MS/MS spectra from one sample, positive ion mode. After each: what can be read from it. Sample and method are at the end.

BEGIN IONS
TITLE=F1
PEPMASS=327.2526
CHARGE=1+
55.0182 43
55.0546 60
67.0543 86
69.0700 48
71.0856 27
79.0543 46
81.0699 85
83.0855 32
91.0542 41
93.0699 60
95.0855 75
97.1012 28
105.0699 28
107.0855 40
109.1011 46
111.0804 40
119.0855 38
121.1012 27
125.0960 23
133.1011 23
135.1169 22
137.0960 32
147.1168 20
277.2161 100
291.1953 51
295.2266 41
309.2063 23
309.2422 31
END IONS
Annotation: Ion C19H35O4+, likely [M+H]+ of C19H34O4; structure open. It comes off at 166 s.

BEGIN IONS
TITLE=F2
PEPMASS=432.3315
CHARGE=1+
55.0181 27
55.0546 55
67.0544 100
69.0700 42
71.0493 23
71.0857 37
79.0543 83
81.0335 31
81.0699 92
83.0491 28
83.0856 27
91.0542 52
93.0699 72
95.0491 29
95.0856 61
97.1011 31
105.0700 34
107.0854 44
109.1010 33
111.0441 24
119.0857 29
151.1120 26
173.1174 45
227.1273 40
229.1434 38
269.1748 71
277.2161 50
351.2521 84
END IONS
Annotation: Tentative composition C23H46NO6+. Another ion of the same compound would help confirm this. It comes off at 166 s.

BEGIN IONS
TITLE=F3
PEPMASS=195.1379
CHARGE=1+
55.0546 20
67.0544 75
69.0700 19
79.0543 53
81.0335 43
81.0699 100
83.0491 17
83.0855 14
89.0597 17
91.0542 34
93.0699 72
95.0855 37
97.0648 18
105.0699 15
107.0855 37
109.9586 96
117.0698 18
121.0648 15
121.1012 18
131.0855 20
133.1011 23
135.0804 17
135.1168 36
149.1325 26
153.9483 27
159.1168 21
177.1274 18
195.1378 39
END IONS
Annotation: Composition C12H19O2+; not identified further. It comes off at 166 s.

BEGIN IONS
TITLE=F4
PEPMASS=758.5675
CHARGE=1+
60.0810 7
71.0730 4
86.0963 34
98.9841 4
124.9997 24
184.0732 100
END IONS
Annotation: [M+H]+ of PC 34:2, C42H80NO8P (rule-based lipid annotation). It comes off at 167 s.

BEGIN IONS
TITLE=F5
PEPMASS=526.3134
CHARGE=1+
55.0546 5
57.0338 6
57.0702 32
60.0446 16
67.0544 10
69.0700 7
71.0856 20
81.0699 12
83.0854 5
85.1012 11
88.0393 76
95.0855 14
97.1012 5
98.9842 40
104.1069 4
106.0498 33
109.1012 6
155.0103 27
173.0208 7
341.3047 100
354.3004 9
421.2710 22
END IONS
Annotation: Lipid LPS 18:0 (C24H48NO9P, [M+H]+); chains and positions are not fixed. It comes off at 167 s.

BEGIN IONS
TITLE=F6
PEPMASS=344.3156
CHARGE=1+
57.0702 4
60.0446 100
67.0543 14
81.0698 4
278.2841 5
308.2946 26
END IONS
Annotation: Ion C20H42NO3+, likely [M+H]+ of C20H41NO3; structure open. It comes off at 167 s.

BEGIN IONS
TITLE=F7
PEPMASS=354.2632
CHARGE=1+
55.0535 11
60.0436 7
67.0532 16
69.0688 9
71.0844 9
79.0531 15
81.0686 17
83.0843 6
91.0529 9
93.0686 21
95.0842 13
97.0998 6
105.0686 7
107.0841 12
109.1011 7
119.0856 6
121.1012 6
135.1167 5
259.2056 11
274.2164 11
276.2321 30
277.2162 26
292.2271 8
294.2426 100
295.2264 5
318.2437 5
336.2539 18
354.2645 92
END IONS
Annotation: Composition C20H36NO4+; not identified further. It comes off at 167 s.

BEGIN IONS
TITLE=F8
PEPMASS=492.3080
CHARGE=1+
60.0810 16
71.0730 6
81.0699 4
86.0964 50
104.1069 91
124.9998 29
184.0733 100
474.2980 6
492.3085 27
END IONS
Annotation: LPC 16:2, C24H46NO7P, [M+H]+; lysophosphatidylcholine by its class-specific fragments. It comes off at 167 s.

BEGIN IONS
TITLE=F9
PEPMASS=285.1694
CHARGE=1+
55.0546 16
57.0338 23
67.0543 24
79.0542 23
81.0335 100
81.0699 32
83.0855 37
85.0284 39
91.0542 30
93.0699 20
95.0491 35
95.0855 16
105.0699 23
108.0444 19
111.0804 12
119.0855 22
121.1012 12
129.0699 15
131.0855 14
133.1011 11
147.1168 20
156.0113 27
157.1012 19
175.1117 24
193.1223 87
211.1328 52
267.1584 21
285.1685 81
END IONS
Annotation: Composition C15H25O5+; not identified further. It comes off at 167 s.

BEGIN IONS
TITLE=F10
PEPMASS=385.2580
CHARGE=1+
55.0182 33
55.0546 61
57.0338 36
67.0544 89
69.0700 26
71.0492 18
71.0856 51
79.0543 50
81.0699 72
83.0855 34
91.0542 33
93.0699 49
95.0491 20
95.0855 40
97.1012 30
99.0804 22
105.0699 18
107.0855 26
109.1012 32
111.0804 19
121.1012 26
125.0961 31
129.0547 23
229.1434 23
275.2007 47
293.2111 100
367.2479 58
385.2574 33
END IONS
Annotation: Composition C21H37O6+; not identified further. It comes off at 168 s.

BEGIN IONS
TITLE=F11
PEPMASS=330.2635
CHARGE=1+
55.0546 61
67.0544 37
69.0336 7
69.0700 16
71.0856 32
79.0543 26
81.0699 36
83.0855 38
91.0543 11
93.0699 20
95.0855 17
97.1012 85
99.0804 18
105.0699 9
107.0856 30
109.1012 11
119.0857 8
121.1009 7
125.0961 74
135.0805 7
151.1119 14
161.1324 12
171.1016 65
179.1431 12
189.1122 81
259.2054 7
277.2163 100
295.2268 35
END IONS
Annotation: Composition C18H36NO4+; not identified further. It comes off at 168 s.

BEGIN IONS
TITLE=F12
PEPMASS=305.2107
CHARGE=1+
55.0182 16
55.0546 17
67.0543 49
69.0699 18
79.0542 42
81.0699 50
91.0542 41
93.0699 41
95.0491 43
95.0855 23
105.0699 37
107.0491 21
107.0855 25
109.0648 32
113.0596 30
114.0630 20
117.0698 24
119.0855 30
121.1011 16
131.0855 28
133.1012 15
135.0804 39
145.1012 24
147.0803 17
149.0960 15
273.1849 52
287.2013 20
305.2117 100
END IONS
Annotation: Composition C19H29O3+; not identified further. It comes off at 168 s.

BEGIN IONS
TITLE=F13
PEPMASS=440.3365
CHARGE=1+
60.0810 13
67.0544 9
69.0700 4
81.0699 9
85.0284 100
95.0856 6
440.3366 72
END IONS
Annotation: Lipid: CAR 18:2;O (C25H45NO5, [M+H]+). The places of the oxygens and of any double bond are not determined. It comes off at 168 s.

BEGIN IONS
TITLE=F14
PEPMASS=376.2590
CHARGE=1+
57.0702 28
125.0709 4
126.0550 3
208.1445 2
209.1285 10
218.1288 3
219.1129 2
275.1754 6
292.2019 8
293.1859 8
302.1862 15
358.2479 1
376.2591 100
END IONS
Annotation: Composition C21H34N3O3+; not identified further. It comes off at 169 s.

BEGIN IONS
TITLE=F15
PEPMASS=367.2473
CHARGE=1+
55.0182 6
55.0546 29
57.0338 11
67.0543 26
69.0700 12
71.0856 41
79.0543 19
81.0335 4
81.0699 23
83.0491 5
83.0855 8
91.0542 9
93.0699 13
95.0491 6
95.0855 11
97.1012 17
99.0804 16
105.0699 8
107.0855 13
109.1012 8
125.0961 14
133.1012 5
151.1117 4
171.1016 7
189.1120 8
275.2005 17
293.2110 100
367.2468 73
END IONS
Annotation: Composition C21H35O5+; not identified further. It comes off at 169 s.

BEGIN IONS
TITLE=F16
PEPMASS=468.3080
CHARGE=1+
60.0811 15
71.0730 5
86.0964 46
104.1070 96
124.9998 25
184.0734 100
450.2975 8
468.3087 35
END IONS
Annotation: lysophosphatidylcholine; LPC 14:0; C22H46NO7P; [M+H]+. The spectrum gives chain length, not branching or attachment site. It comes off at 170 s.

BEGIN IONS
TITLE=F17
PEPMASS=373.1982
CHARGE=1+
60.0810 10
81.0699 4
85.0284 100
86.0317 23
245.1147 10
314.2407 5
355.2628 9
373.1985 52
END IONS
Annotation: Ion C20H30NaO5+, likely [M+Na]+ of C20H30O5; structure open. It comes off at 170 s.

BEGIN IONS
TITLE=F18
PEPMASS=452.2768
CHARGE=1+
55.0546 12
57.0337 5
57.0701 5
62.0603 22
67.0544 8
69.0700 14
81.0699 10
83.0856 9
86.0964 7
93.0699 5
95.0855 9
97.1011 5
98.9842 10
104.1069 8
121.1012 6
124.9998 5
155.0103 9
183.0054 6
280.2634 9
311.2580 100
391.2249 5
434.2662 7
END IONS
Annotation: Lipid: LPE 16:1 (C21H42NO7P, [M+H]+). The chain is known only by its carbons and double bonds. It comes off at 170 s.

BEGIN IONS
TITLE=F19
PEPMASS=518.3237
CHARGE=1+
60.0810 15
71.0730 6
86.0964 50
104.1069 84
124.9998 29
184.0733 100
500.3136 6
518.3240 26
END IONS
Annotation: [M+H]+ of LPC 18:3, C26H48NO7P (rule-based lipid annotation). It comes off at 171 s.

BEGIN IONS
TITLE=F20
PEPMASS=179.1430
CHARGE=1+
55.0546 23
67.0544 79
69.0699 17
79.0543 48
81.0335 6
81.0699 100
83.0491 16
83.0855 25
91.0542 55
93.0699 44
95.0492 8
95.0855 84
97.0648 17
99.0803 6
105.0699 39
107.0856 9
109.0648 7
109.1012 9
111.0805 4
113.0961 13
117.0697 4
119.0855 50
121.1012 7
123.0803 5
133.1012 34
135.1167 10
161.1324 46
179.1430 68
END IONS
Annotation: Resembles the [M+H-H2O]+ spectrum of FA 18:2 (m/z 263.2369); the precursor differs by -C6H12. Ion formula C12H19O+. It comes off at 171 s.

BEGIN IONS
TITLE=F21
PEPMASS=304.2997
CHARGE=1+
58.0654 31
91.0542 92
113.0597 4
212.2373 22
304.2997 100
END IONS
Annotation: Benzododecinium, CCCCCCCCCCCC[N+](C)(C)Cc1ccccc1 or a close isomer (C21H38N, [M]+). It comes off at 172 s.
Ranked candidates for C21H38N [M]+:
  Benzododecinium, CCCCCCCCCCCC[N+](C)(C)Cc1ccccc1 0.97
  other 0.03

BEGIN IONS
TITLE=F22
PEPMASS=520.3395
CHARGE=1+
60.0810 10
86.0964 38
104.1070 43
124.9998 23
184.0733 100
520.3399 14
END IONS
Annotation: LPC 18:2, C26H50NO7P, [M+H]+; lysophosphatidylcholine by its class-specific fragments. It comes off at 172 s.

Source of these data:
Sample origin: Mus musculus
Mass spectrometer: Q Exactive
Study design: Mouse oesophagus tissue extracts from a Chagas disease model, comparing infected and uninfected animals collected at 12 and 89 days.
Preparation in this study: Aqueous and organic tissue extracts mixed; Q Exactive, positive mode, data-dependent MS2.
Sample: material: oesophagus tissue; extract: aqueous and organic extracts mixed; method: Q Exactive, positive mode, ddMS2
Project: Mice GIMap Oesophagus Positive
